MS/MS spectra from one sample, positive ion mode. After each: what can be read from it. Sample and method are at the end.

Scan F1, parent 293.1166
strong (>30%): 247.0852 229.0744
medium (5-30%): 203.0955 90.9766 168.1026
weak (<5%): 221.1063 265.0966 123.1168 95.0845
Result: Unassigned. Eluted at 4.0 min.

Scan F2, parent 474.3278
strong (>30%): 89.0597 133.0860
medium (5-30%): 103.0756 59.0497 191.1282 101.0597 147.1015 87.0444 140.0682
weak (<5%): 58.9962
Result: Assigned ions: 191.1282 C9H19O4+, 133.0860 C6H13O3+, 103.0756 C5H11O2+, 101.0597 C5H9O2+, 89.0597 C4H9O2+, 59.0497 C3H7O+. Ion C21H48NO10+, likely [M+NH4]+ of C21H44O10; structure open. Likely class: Organooxygen compounds. Eluted at 3.3 min.
Structure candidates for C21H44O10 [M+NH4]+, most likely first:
- CCOCCOCCOCCOCCOCCOCCOCCOCCOCCOC 0.12
- none of these 0.88

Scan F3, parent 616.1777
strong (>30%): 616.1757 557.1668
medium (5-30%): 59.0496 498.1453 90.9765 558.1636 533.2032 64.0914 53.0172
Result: Assigned ions: 558.1636 C26H26F2N5O5S+, 59.0496 C3H7O+. Formula only (level 4): C27H27F2N7O6S, [M+H]+. Eluted at 5.5 min.

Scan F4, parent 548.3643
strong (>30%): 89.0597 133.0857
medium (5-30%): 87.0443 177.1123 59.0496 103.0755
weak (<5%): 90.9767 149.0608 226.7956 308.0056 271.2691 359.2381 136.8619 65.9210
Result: Main product ions: 133.0857 C6H13O3+, 89.0597 C4H9O2+. Ion C24H54NO12+, likely [M+NH4]+ of C24H50O12; structure open. Likely class: Organooxygen compounds. Eluted at 3.3 min.
Structure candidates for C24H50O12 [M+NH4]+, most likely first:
- CCOCCOCCOCCOCCOCCOCCOCCOCCOCCOCCOCCO (in silico) 0.13
- none of these 0.87

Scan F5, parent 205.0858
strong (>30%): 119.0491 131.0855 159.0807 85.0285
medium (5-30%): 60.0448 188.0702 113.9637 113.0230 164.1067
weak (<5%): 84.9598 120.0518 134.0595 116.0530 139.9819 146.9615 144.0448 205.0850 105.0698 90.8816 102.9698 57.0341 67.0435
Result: Peaks explained: 131.0855 C10H11+, 119.0491 C8H7O+. Ion formula C12H13O3+; adduct and structure open. Eluted at 3.7 min.
Structure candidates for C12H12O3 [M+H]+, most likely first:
- 5-(4-methylbenzoyl)oxolan-2-one, Cc1ccc(C(=O)C2CCC(=O)O2)cc1 0.21
- none of these 0.79

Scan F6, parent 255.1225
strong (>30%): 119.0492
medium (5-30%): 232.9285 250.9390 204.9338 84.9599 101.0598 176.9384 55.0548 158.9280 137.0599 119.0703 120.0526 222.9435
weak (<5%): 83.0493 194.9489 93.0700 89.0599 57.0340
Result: Assigned ions: 119.0492 C8H7O+, 101.0598 C5H9O2+, 55.0548 C4H7+. Ion C13H19O5+, likely [M+H]+ of C13H18O5; structure open. Eluted at 5.9 min.
Structure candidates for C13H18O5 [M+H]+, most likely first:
- [3-hydroxy-2,2-bis(hydroxymethyl)propyl] 4-methylbenzoate, Cc1ccc(C(=O)OCC(CO)(CO)CO)cc1 0.38
- none of these 0.62

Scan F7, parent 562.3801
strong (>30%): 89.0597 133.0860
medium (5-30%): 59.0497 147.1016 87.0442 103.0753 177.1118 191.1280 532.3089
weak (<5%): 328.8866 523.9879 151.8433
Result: Peaks explained: 133.0860 C6H13O3+, 89.0597 C4H9O2+, 59.0497 C3H7O+. Ion C25H56NO12+, likely [M+NH4]+ of C25H52O12; structure open. Likely class: Organooxygen compounds. Eluted at 3.5 min.
Structure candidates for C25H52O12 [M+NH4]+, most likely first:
- CC(C)OCCOCCOCCOCCOCCOCCOCCOCCOCCOCCOCCO 0.06
- CCOCCOCCOCCOCCOCCOCCOCCOCCOCCOCCOCCOC 0.05
- CC(COCCOCCOCCOCCOCCO)OCC(C)OCC(C)OCCOCCOCCO (in silico) 0.04
- none of these 0.85

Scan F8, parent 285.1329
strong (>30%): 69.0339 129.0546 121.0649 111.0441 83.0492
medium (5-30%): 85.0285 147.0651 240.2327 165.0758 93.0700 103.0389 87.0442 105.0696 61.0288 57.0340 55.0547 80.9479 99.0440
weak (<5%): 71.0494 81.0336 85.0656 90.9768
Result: Assigned ions: 129.0546 C6H9O3+, 121.0649 C8H9O+, 111.0441 C6H7O2+, 69.0339 C4H5O+. Ion C14H21O6+, likely [M+H]+ of C14H20O6; structure open. Eluted at 5.1 min.
Structure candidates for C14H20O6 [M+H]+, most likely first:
- Cc1ccc(C2OCC(O)C(C(O)C(O)CO)O2)cc1 0.11
- Cc1ccc(C2OC(CO)C(O)C(C(O)CO)O2)cc1 0.09
- OCC(O)C1OCc2ccccc2COC1C(O)CO 0.06
- none of these 0.74

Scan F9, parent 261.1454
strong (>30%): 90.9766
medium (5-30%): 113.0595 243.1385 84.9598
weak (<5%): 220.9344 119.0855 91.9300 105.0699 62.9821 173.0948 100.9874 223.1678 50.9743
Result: No annotation. Eluted at 4.8 min.

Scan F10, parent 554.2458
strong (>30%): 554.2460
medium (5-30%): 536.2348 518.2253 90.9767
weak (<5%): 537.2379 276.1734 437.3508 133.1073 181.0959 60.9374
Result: Formula C26H32FN9O2S ([M+H]+), rings plus double bonds: 15. No structure assigned. Eluted at 3.7 min.

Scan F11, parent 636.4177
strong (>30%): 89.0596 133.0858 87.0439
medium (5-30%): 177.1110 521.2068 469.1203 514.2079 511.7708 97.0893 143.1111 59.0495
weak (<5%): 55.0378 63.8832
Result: Fragments: 133.0858 C6H13O3+, 89.0596 C4H9O2+, 87.0439 C4H7O2+, 59.0495 C3H7O+. Ion C28H62NO14+, likely [M+NH4]+ of C28H58O14; structure open. Likely class: Organooxygen compounds. Eluted at 3.4 min.
Structure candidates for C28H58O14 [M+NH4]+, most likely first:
- CCOCCOCCOCCOCCOCCOCCOCCOCCOCCOCCOCCOCCOCCO 0.19
- OCCOCCOCCOCCOCCOCCOCCCCOCCOCCOCCOCCOCCOCCO (in silico) 0.13
- none of these 0.68

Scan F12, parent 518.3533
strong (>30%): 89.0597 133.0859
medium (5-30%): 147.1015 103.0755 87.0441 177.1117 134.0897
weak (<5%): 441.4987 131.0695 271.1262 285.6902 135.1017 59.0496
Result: Assigned ions: 147.1015 C7H15O3+, 133.0859 C6H13O3+, 103.0755 C5H11O2+, 89.0597 C4H9O2+. Ion C23H52NO11+, likely [M+NH4]+ of C23H48O11; structure open. Eluted at 3.4 min.
